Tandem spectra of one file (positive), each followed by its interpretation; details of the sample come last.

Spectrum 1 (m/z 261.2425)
57.0703 / 32 <C4H9+>
59.0495 / 100 <C3H7O+>
64.0330 / 3
71.0860 / 24 <C5H11+>
85.1017 / 19 <C6H13+>
103.0758 / 32 <C5H11O2+>
121.0862 / 3
157.9977 / 2
216.9905 / 2
245.7338 / 2
Annotation?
C15H33O3+; most likely C15H32O3 as [M+H]+. No structure assigned. Confidence 0.97. Elutes at 6.5 min. Energy setting: 35.
Candidates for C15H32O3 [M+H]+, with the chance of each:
1-[2-(2-methoxyethoxy)ethoxy]decane, CCCCCCCCCCOCCOCCOC 0.45
something else 0.55

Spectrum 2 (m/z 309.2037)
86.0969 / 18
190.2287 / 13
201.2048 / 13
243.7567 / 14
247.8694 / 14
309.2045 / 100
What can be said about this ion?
No annotation. Elutes at 6.4 min. Energy setting: 35.

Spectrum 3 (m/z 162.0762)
70.0656 / 11 <C4H8N+>
72.0447 / 1
73.0288 / 100 <C3H5O2+>
88.0757 / 1
116.0711 / 25 <C5H10NO2+>
162.0768 / 4 <C6H12NO4+ precursor>
Annotation?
The ion is C6H12NO4+. Confidence 0.99. Elutes at 6.4 min. Energy setting: 35.

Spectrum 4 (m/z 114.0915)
55.0181 / 1 <C3H3O+>
55.0546 / 6 <C4H7+>
67.0546 / 2 <C5H7+>
68.0496 / 1 <C4H6N+>
69.0703 / 13 <C5H9+>
79.0546 / 13 <C6H7+>
94.0127 / 1
95.0496 / 2
96.0812 / 8 <C6H10N+>
97.0652 / 2 <C6H9O+>
114.0919 / 100 <C6H12NO+ precursor>
Which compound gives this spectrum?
The ion is C6H12NO+. Confidence 1.00. Elutes at 6.4 min. Energy setting: 35.

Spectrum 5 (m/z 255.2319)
57.0701 / 100 <C4H9+>
69.0702 / 85 <C5H9+>
71.0859 / 54 <C5H11+>
76.9975 / 29
79.0546 / 34 <C6H7+>
81.0702 / 45 <C6H9+>
83.0858 / 53 <C6H11+>
84.1173 / 30
90.0748 / 28
91.9262 / 28
95.0858 / 45 <C7H11+>
97.1015 / 49 <C7H13+>
115.1070 / 32
130.1595 / 37
135.1173 / 40 <C10H15+>
149.9688 / 35
149.9861 / 35
149.9967 / 52
150.0057 / 52
225.0432 / 39
Annotation?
The ion is C16H31O2+. Confidence 0.98. Elutes at 6.4 min. Energy setting: 35.

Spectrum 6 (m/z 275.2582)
54.0417 / 1
55.0545 / 1
57.0337 / 3
57.0703 / 47 <C4H9+>
59.0495 / 100 <C3H7O+>
69.0702 / 4
71.0860 / 38 <C5H11+>
83.0859 / 2
85.1017 / 33 <C6H13+>
86.8919 / 1
117.0915 / 4 <C6H13O2+>
135.1017 / 1
Best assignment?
C16H35O3+; most likely C16H34O3 as [M+H]+. No structure assigned. Confidence 0.99. Elutes at 6.5 min. Energy setting: 35.
Candidates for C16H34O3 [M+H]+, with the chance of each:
1-(1-decoxypropan-2-yloxy)propan-2-ol, CCCCCCCCCCOCC(C)OCC(C)O 0.11
CC(C)CCCC(C)CCOCC(C)OCC(C)O (in silico) 0.08
something else 0.81

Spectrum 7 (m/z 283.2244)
57.0701 / 9 <C4H9+>
69.0702 / 8 <C5H9+>
80.9483 / 5
83.0860 / 6 <C6H11+>
132.9452 / 4
185.9579 / 4
217.0760 / 5
283.2256 / 100 <C15H32NaO3+ precursor>
Best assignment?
C15H32NaO3+; most likely C15H32O3 as [M+Na]+. No structure assigned. Class: Organooxygen compounds. Another ion of the same compound would help confirm this. Confidence 0.90. Elutes at 6.5 min. Energy setting: 35.

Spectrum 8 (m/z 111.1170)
55.0546 / 44 <C4H7+>
59.9780 / 28
69.0702 / 100 <C5H9+>
93.0704 / 36
95.0497 / 45
What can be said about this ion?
The ion is C8H15+. Confidence 1.00. Elutes at 6.4 min. Energy setting: 35.

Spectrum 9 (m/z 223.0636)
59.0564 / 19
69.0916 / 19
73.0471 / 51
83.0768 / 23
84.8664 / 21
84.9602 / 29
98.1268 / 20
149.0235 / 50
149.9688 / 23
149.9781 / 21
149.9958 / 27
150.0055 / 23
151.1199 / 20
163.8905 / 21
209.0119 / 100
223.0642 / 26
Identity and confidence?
No confident match or formula. Elutes at 6.5 min. Energy setting: 35.

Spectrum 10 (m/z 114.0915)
53.9907 / 1
55.0181 / 3 <C3H3O+>
55.0545 / 4 <C4H7+>
67.0544 / 3 <C5H7+>
68.0499 / 2 <C4H6N+>
69.0703 / 16 <C5H9+>
71.9250 / 1
72.0812 / 2 <C4H10N+>
79.0547 / 16 <C6H7+>
82.0914 / 1
82.8895 / 1
86.0966 / 2 <C5H12N+>
95.0495 / 2
96.0813 / 8 <C6H10N+>
97.0652 / 3 <C6H9O+>
114.0919 / 100 <C6H12NO+ precursor>
Best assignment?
The ion is C6H12NO+. Confidence 1.00. Elutes at 6.5 min. Energy setting: 35.

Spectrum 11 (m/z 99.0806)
50.9039 / 15
55.0546 / 19 <C4H7+>
79.0546 / 75
81.0704 / 100 <C6H9+>
99.0810 / 36 <C6H11O+ precursor>
What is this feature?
The ion is C6H11O+. Possibly formed in the source. Confidence 1.00. Elutes at 6.4 min. Energy setting: 35.

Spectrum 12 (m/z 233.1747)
57.0339 / 100 <C3H5O+>
59.0495 / 39 <C3H7O+>
81.0703 / 6 <C6H9+>
83.8765 / 4
101.1010 / 5
107.1477 / 4
141.0662 / 13
Annotation?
The ion is C12H25O4+. Confidence 0.98. Elutes at 6.4 min. Energy setting: 35.
Candidates, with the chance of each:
C=CCOCC(C)OCC(C)OCC(C)O as [M+H]+ 0.05
Tetrapropylene glycol, CC(O)COC(C)COC(C)COC(C)CO as [M+H-H2O]+ 0.05
something else 0.90

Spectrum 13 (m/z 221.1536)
55.0545 / 30 <C4H7+>
57.0702 / 100 <C4H9+>
67.0544 / 30 <C5H7+>
69.0702 / 31 <C5H9+>
79.0545 / 29 <C6H7+>
81.0704 / 49 <C6H9+>
83.0858 / 32 <C6H11+>
91.0545 / 28 <C7H7+>
93.0701 / 16 <C7H9+>
95.0859 / 22 <C7H11+>
105.0702 / 18 <C8H9+>
107.0858 / 37 <C8H11+>
109.0653 / 20 <C7H9O+>
109.1016 / 73 <C8H13+>
111.0811 / 63 <C7H11O+>
119.0859 / 35 <C9H11+>
121.0654 / 49 <C8H9O+>
121.1018 / 15 <C9H13+>
123.0808 / 14 <C8H11O+>
133.1015 / 21 <C10H13+>
135.0810 / 15 <C9H11O+>
137.0967 / 71 <C9H13O+>
153.0915 / 37 <C9H13O2+>
161.0965 / 14 <C11H13O+>
165.0914 / 40 <C10H13O2+>
175.1486 / 39 <C13H19+>
193.1592 / 75 <C13H21O+>
221.1544 / 15 <C14H21O2+ precursor>
Which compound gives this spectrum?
The ion is C14H21O2+. Confidence 1.00. Elutes at 6.4 min. Energy setting: 35.

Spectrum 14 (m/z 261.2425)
55.0544 / 2
55.0770 / 2
57.0703 / 35 <C4H9+>
59.0495 / 100 <C3H7O+>
67.0870 / 2
71.0859 / 29 <C5H11+>
76.0267 / 2
79.8844 / 2
85.1016 / 19 <C6H13+>
90.0272 / 2
103.0759 / 37 <C5H11O2+>
152.1623 / 2
174.8153 / 2
What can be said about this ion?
C15H33O3+; most likely C15H32O3 as [M+H]+. No structure assigned. Confidence 0.97. Elutes at 6.4 min. Energy setting: 35.
Candidates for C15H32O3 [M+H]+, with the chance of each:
1-[2-(2-methoxyethoxy)ethoxy]decane, CCCCCCCCCCOCCOCCOC 0.45
something else 0.55

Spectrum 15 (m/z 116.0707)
55.0544 / 21 <C4H7+>
70.0654 / 58 <C4H8N+>
84.0449 / 24 <C4H6NO+>
88.0762 / 100 <C4H10NO+>
102.9417 / 20
116.0713 / 20 <C5H10NO2+ precursor>
What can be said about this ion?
The ion is C5H10NO2+. Confidence 1.00. Elutes at 6.4 min. Energy setting: 35.
Candidates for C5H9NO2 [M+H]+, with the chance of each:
N-Formylmorpholine, O=CN1CCOCC1 0.06
N-[(1R)-2-(hydroxymethyl)cyclopropyl]formamide, O=CNC1CC1CO 0.05
3-methylmorpholin-2-one, CC1NCCOC1=O 0.03
something else 0.86

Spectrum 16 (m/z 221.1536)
55.0544 / 33 <C4H7+>
57.0702 / 100 <C4H9+>
67.0544 / 45 <C5H7+>
69.0701 / 45 <C5H9+>
79.0545 / 33 <C6H7+>
81.0702 / 48 <C6H9+>
83.0493 / 15 <C5H7O+>
83.0858 / 35 <C6H11+>
91.0545 / 23 <C7H7+>
93.0702 / 26 <C7H9+>
105.0703 / 33 <C8H9+>
107.0858 / 34 <C8H11+>
109.0653 / 17 <C7H9O+>
109.1017 / 74 <C8H13+>
111.0809 / 93 <C7H11O+>
119.0859 / 40 <C9H11+>
121.0651 / 50 <C8H9O+>
133.1016 / 27 <C10H13+>
135.0811 / 17 <C9H11O+>
135.1172 / 14 <C10H15+>
137.0966 / 58 <C9H13O+>
151.1122 / 20 <C10H15O+>
153.0914 / 34 <C9H13O2+>
161.0968 / 16 <C11H13O+>
165.0914 / 42 <C10H13O2+>
175.1485 / 43 <C13H19+>
193.1595 / 77 <C13H21O+>
221.1543 / 35 <C14H21O2+ precursor>
Which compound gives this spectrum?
The ion is C14H21O2+. Confidence 1.00. Elutes at 6.5 min. Energy setting: 35.

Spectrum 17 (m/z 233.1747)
57.0339 / 100 <C3H5O+>
59.0495 / 31 <C3H7O+>
62.0795 / 4
67.0452 / 4
72.0447 / 6
81.0702 / 4
117.9974 / 4
141.0662 / 13
Annotation?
The ion is C12H25O4+. Confidence 0.98. Elutes at 6.4 min. Energy setting: 35.
Candidates, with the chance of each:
C=CCOCC(C)OCC(C)OCC(C)O as [M+H]+ 0.05
Tetrapropylene glycol, CC(O)COC(C)COC(C)COC(C)CO as [M+H-H2O]+ 0.05
something else 0.90

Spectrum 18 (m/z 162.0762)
70.0655 / 11 <C4H8N+>
73.0289 / 100 <C3H5O2+>
116.0712 / 25 <C5H10NO2+>
144.0662 / 1
162.0768 / 3 <C6H12NO4+ precursor>
What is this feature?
The ion is C6H12NO4+. Confidence 0.99. Elutes at 6.5 min. Energy setting: 35.

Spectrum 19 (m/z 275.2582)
55.0546 / 2
57.0337 / 2
57.0703 / 45 <C4H9+>
59.0495 / 100 <C3H7O+>
69.0701 / 3
71.0860 / 40 <C5H11+>
83.0859 / 1
85.1016 / 30 <C6H13+>
99.1170 / 1
117.0914 / 4 <C6H13O2+>
Best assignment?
C16H35O3+; most likely C16H34O3 as [M+H]+. No structure assigned. Confidence 0.99. Elutes at 6.4 min. Energy setting: 35.
Candidates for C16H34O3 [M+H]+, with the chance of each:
1-(1-decoxypropan-2-yloxy)propan-2-ol, CCCCCCCCCCOCC(C)OCC(C)O 0.11
CC(C)CCCC(C)CCOCC(C)OCC(C)O (in silico) 0.08
something else 0.81

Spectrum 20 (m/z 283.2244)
57.0700 / 8 <C4H9+>
69.0702 / 6 <C5H9+>
81.0705 / 6 <C6H9+>
95.0859 / 6 <C7H11+>
96.8784 / 6
155.9259 / 5
171.2070 / 5
223.9706 / 5
283.2254 / 100 <C15H32NaO3+ precursor>
What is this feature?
C15H32NaO3+; most likely C15H32O3 as [M+Na]+. No structure assigned. Class: Organooxygen compounds. Another ion of the same compound would help confirm this. Confidence 0.90. Elutes at 6.4 min. Energy setting: 35.

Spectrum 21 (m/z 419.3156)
57.0703 / 25 <C4H9+>
59.9143 / 3
71.0859 / 59 <C5H11+>
85.1017 / 37 <C6H13+>
96.9919 / 3
117.1408 / 4
149.0239 / 100 <C8H5O3+>
149.1964 / 3
319.1660 / 3
392.9906 / 4
What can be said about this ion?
Best formula C26H42O4 as [M+H]+; not identified further. Elutes at 6.4 min. Energy setting: 35.

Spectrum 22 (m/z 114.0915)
55.0182 / 3 <C3H3O+>
55.0547 / 5 <C4H7+>
68.0498 / 3 <C4H6N+>
69.0703 / 14 <C5H9+>
71.0493 / 1 <C4H7O+>
72.0812 / 2 <C4H10N+>
79.0547 / 17 <C6H7+>
95.0492 / 1
96.0814 / 6 <C6H10N+>
97.0651 / 3 <C6H9O+>
107.0531 / 1
114.0919 / 100 <C6H12NO+ precursor>
Annotation?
The ion is C6H12NO+. Confidence 1.00. Elutes at 6.3 min. Energy setting: 35.

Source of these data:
Source: Vibrio cholerae
Acquired on: Thermo Fusion Orbitrap
Material: bacterial cells
Method: rp pos
Strain: N16961 background
Sample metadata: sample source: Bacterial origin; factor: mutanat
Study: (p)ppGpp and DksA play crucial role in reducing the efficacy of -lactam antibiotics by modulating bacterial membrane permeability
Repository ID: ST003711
